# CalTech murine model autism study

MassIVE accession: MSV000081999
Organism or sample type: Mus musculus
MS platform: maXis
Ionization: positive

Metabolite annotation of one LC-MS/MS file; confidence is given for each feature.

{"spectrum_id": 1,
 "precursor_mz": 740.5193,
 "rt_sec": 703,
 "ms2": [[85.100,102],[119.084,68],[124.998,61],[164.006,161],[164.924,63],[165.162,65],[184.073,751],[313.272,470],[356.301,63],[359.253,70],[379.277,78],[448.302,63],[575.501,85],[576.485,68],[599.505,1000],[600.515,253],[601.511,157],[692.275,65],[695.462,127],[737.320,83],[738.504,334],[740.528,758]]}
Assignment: Unassigned.

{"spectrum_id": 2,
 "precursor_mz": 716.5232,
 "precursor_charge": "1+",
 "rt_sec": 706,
 "ms2": [[81.070,68,"C6H9+"],[117.091,31],[123.112,39],[124.999,49,"C2H6O4P+"],[184.072,431,"C5H15NO4P+"],[185.077,42],[237.075,30],[239.240,54],[263.231,50],[298.239,30],[306.280,114,"C20H36NO+"],[314.276,30],[429.086,48],[571.048,32],[575.503,1000,"C37H67O4+ loss of C2H8NO4P"],[576.511,518,"C33H71NO4P+ loss of C6H4O4"],[577.519,77,"C37H69O4+ loss of C2H6NO4P"],[578.515,58],[579.517,30],[713.442,49],[714.490,42],[716.527,407,"C39H75NO8P+ precursor"]]}
Assignment: The ion is C39H75NO8P+. Likely class: Glycerophospholipids. (p = 1.00)

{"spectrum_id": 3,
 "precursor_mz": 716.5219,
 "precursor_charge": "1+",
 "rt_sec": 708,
 "ms2": [[87.098,35],[109.101,34],[133.053,34],[175.144,55],[184.073,419,"C5H15NO4P+"],[239.235,48,"C16H31O+"],[282.272,39],[313.278,131,"C22H35N+•"],[337.277,47],[438.205,34],[575.341,35],[575.449,55],[575.500,1000,"C37H67O4+ loss of C2H8NO4P"],[576.450,35],[576.511,355,"C33H71NO4P+ loss of C6H4O4"],[577.508,146],[578.511,49],[716.523,376,"C39H75NO8P+ precursor"]]}
Assignment: The ion is C39H75NO8P+. Likely class: Glycerophospholipids. (p = 1.00)

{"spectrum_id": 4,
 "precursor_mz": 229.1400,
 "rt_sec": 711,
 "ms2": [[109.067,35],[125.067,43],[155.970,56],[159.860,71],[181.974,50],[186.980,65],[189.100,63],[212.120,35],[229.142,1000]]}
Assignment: No confident match or formula.

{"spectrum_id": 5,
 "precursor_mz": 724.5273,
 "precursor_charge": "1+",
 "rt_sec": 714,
 "ms2": [[81.069,55,"C6H9+"],[93.069,56,"C7H9+"],[121.099,91],[133.099,57],[184.074,134,"C5H15NO4P+"],[185.073,58],[203.179,136,"C15H23+"],[266.281,124],[269.227,96,"C20H29+"],[279.264,71],[361.272,963,"C23H37O3+"],[362.280,236,"C19H41NO3P+"],[364.260,200,"C18H39NO4P+"],[484.283,88,"C25H43NO6P+"],[542.493,97,"C36H64NO2+ loss of C5H11O5P"],[583.505,411,"C39H67O3+ loss of C2H8NO4P"],[584.504,160,"C38H66NO3+ loss of C3H9O4P"],[666.480,135,"C38H69NO6P+ loss of C3H6O"],[721.479,69],[721.594,60],[722.504,67],[724.531,1000,"C41H75NO7P+ precursor"]]}
Assignment: The ion is C41H75NO7P+. Likely class: Glycerophospholipids. (p = 0.99)

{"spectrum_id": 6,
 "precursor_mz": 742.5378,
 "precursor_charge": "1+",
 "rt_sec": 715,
 "ms2": [[120.964,84],[161.133,59,"C12H17+"],[164.007,215],[184.073,840,"C5H15NO4P+"],[185.075,97],[263.235,85,"C18H31O+"],[265.255,87],[266.259,75],[385.277,69],[583.509,89,"C39H67O3+ loss of C2H10NO5P"],[598.500,61],[599.502,344,"C39H67O4+ loss of C2H10NO4P"],[600.508,140],[601.518,1000,"C39H69O4+ loss of C2H8NO4P"],[602.522,283],[603.526,135],[605.550,186,"C39H73O4+ loss of C2H4NO4P"],[703.464,139],[739.479,81],[739.522,98],[740.522,272],[742.537,513,"C41H77NO8P+ precursor"]]}
Assignment: The ion is C41H77NO8P+. Likely class: Glycerophospholipids. (p = 0.99)

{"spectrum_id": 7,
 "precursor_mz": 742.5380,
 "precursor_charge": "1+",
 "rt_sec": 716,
 "ms2": [[109.101,48,"C8H13+"],[120.968,135,"C2H2O4P+"],[124.999,78,"C2H6O4P+"],[135.117,78,"C10H15+"],[149.129,66],[164.003,110],[175.148,48,"C13H19+"],[184.073,662,"C5H15NO4P+"],[265.249,55],[279.264,69],[306.276,59],[599.503,235,"C39H67O4+ loss of C2H10NO4P"],[600.509,103,"C35H71NO4P+ loss of C6H6O4"],[601.521,1000,"C39H69O4+ loss of C2H8NO4P"],[602.524,367],[603.529,85],[605.489,108,"C34H70O6P+ loss of C7H7NO2"],[605.561,94],[703.468,201],[739.502,76],[740.521,228],[742.536,366,"C41H77NO8P+ precursor"]]}
Assignment: The ion is C41H77NO8P+. Likely class: Glycerophospholipids. (p = 0.99)

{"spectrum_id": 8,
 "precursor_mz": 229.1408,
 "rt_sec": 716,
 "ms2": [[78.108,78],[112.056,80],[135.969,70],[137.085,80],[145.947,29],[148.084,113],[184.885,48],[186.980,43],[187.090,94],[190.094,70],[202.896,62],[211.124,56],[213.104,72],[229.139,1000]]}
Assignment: No confident match or formula.

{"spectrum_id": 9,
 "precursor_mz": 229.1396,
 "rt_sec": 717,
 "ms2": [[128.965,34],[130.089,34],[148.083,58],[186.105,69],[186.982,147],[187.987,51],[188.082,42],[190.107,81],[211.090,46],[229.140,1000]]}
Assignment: No annotation.

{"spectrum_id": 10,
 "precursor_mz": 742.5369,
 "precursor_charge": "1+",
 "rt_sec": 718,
 "ms2": [[120.965,111],[135.118,60],[164.005,62],[184.072,457,"C5H15NO4P+"],[279.266,112,"C19H35O+"],[385.270,49],[463.223,67],[583.508,51,"C39H67O3+ loss of C2H10NO5P"],[598.488,50],[599.506,312,"C39H67O4+ loss of C2H10NO4P"],[600.535,53,"C39H70NO3+ loss of C2H7O5P"],[601.519,1000,"C39H69O4+ loss of C2H8NO4P"],[602.524,553,"C35H73NO4P+ loss of C6H4O4"],[603.527,91],[605.488,81,"C34H70O6P+ loss of C7H7NO2"],[605.545,130,"C39H73O4+ loss of C2H4NO4P"],[606.512,53],[703.467,236],[704.460,67],[739.507,89],[740.520,218],[742.540,540,"C41H77NO8P+ precursor"]]}
Assignment: The ion is C41H77NO8P+. Likely class: Glycerophospholipids. (p = 0.99)

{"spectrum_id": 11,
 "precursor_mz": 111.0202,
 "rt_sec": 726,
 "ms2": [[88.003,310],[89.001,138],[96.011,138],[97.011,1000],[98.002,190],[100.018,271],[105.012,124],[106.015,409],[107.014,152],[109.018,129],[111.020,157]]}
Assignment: Unknown.

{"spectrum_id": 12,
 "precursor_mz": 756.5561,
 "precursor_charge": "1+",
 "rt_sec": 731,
 "ms2": [[125.000,36],[184.073,1000,"C5H15NO4P+"],[752.549,38],[753.533,68],[754.569,41],[756.557,421,"C42H79NO8P+ precursor"]]}
Assignment: phosphatidylcholine; PC 34:3; C42H78NO8P; [M+H]+. Only the total of carbons and double bonds is known.

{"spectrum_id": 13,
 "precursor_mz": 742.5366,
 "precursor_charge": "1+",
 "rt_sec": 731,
 "ms2": [[131.088,55],[146.980,55],[147.119,68],[164.004,137],[184.073,815,"C5H15NO4P+"],[266.283,60,"C18H36N+"],[306.277,58,"C20H36NO+"],[313.274,143,"C19H37O3+"],[385.277,60],[583.509,65,"C39H67O3+ loss of C2H10NO5P"],[599.500,532,"C39H67O4+ loss of C2H10NO4P"],[600.507,193,"C35H71NO4P+ loss of C6H6O4"],[601.519,1000,"C39H69O4+ loss of C2H8NO4P"],[602.520,292],[603.520,77],[605.491,107,"C34H70O6P+ loss of C7H7NO2"],[605.549,173,"C39H73O4+ loss of C2H4NO4P"],[703.473,299],[704.486,179],[739.504,60],[740.533,194],[742.529,282,"C41H77NO8P+ precursor"]]}
Assignment: The ion is C41H77NO8P+. Likely class: Glycerophospholipids. (p = 0.99)

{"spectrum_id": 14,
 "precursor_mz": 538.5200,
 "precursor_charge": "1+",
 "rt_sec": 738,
 "ms2": [[252.268,112,"C17H34N+"],[264.269,930,"C18H34N+"],[265.271,172],[282.278,194,"C18H36NO+"],[283.282,37],[502.501,82,"C34H64NO+ loss of 2 H2O"],[520.508,1000,"C34H66NO2+ loss of H2O"],[521.512,272],[522.514,60]]}
Assignment: Level 3: Cer 18:1;O2/16:0 | C34H67NO3 | [M+H]+. Double-bond positions are not determined.

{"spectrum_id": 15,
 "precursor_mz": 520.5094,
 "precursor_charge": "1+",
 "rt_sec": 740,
 "ms2": [[252.269,200,"C17H34N+"],[264.269,1000,"C18H34N+"],[265.274,203],[282.277,195,"C18H36NO+"],[502.496,125,"C34H64NO+ loss of H2O"],[503.514,41],[520.508,550,"C34H66NO2+ precursor"]]}
Assignment: The ion is C34H66NO2+. Likely class: Sphingolipids. (p = 1.00)

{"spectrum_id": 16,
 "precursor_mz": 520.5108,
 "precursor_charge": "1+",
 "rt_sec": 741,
 "ms2": [[252.268,90,"C17H34N+"],[264.268,1000,"C18H34N+"],[265.273,229],[282.278,153,"C18H36NO+"],[502.485,57],[520.508,763,"C34H66NO2+ precursor"]]}
Assignment: The ion is C34H66NO2+. Likely class: Sphingolipids. (p = 1.00)

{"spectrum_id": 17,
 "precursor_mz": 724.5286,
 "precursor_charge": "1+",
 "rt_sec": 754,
 "ms2": [[91.055,45,"C7H7+"],[95.084,41],[121.100,44,"C9H13+"],[146.980,42],[184.075,54,"C12H10NO+"],[266.277,68],[279.273,118],[361.271,663,"C23H37O3+"],[362.276,207],[364.263,248],[365.262,64],[484.285,82,"C25H43NO6P+"],[542.490,49,"C36H64NO2+ loss of C5H11O5P"],[560.500,110],[561.510,45],[583.511,365,"C39H67O3+ loss of C2H8NO4P"],[584.512,65],[585.534,49],[666.485,117,"C38H69NO6P+ loss of C3H6O"],[721.590,54],[722.500,89],[724.530,1000,"C41H75NO7P+ precursor"]]}
Assignment: The ion is C41H75NO7P+. Likely class: Glycerophospholipids. (p = 0.99)

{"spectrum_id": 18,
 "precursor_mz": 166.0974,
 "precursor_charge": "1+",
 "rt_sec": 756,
 "ms2": [[83.060,190,"C4H7N2+ loss of C4H5NO"],[107.059,67,"C6H7N2+ loss of C2H5NO"],[123.046,38],[124.087,649,"C6H10N3+ loss of C2H2O"],[125.077,83],[148.086,77,"C8H10N3+ loss of H2O"],[149.103,44],[166.096,1000,"C8H12N3O+ precursor"]]}
Assignment: Likely formula C8H11N3O ([M+H]+, ion C8H12N3O+). Likely class: Organonitrogen compounds. (p = 0.92).
Possible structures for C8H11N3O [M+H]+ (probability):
N-(4,6-dimethylpyrimidin-2-yl)acetamide, CC(=O)Nc1nc(C)cc(C)n1 0.05
N-(2,5-dimethylpyrimidin-4-yl)acetamide, CC(=O)Nc1nc(C)ncc1C (in silico) 0.05
something else 0.90

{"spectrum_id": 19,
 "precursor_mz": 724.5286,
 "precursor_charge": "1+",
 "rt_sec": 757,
 "ms2": [[97.066,55],[109.104,78],[119.089,88],[147.116,67,"C11H15+"],[203.178,84,"C15H23+"],[266.279,67],[279.261,71],[330.286,61],[361.274,828,"C23H37O3+"],[362.278,237],[364.261,526],[365.270,91,"C22H37O4+"],[366.259,67],[484.284,122,"C25H43NO6P+"],[560.493,177],[583.509,500,"C39H67O3+ loss of C2H8NO4P"],[584.504,76,"C38H66NO3+ loss of C3H9O4P"],[585.514,62],[666.482,113,"C38H69NO6P+ loss of C3H6O"],[685.440,108],[722.518,110],[724.527,1000,"C41H75NO7P+ precursor"]]}
Assignment: The ion is C41H75NO7P+. Likely class: Glycerophospholipids. (p = 0.99)

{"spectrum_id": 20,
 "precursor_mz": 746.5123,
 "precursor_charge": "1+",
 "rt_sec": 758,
 "ms2": [[81.072,115],[164.008,244,"C2H8NNaO4P+"],[173.133,130,"C13H17+"],[184.073,1000],[279.268,175,"C19H35O+"],[361.276,375,"C26H35N+•"],[364.263,105],[385.271,649],[387.285,154,"C23H40NaO3+"],[390.283,132],[602.523,217],[605.549,300],[606.553,124],[607.507,178],[609.524,210],[703.465,267,"C39H69NaO7P+ loss of C2H5N"],[704.468,145],[743.550,130],[744.504,136],[744.555,178],[744.597,181],[746.511,930,"C41H74NNaO7P+ precursor"]]}
Assignment: The ion is C41H74NNaO7P+. Likely class: Glycerophospholipids. Another ion of the same compound would help confirm this. (p = 0.94)

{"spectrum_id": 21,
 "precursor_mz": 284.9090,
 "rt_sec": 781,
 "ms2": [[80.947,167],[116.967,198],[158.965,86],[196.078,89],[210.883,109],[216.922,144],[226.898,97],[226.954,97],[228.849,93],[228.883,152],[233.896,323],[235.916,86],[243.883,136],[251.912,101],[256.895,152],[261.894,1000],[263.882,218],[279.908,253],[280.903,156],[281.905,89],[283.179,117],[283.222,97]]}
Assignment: No annotation.

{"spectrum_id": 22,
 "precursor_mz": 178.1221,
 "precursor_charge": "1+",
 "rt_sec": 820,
 "ms2": [[91.047,78],[119.048,167,"C8H7O+ loss of C3H9N"],[119.086,76,"C9H11+ loss of C2H5NO"],[137.106,47],[160.067,52],[178.123,1000,"C11H16NO+ precursor"]]}
Assignment: The ion is C11H16NO+. (p = 0.96)

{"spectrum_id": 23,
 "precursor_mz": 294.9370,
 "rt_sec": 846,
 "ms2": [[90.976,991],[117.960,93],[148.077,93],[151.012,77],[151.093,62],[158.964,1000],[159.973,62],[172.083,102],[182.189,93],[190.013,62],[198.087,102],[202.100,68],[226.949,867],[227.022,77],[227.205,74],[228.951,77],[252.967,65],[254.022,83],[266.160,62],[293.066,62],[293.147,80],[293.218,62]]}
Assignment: No confident match or formula.

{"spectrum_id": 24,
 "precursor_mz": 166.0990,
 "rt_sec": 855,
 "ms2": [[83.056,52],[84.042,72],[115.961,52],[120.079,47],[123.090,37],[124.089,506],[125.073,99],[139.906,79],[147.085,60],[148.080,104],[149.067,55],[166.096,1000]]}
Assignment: No confident match or formula.

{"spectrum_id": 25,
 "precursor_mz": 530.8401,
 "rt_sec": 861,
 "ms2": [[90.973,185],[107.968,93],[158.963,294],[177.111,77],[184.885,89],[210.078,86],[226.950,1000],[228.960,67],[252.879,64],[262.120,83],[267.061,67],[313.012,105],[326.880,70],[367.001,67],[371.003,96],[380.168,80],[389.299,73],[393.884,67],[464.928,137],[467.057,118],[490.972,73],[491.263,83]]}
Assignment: Not annotated.
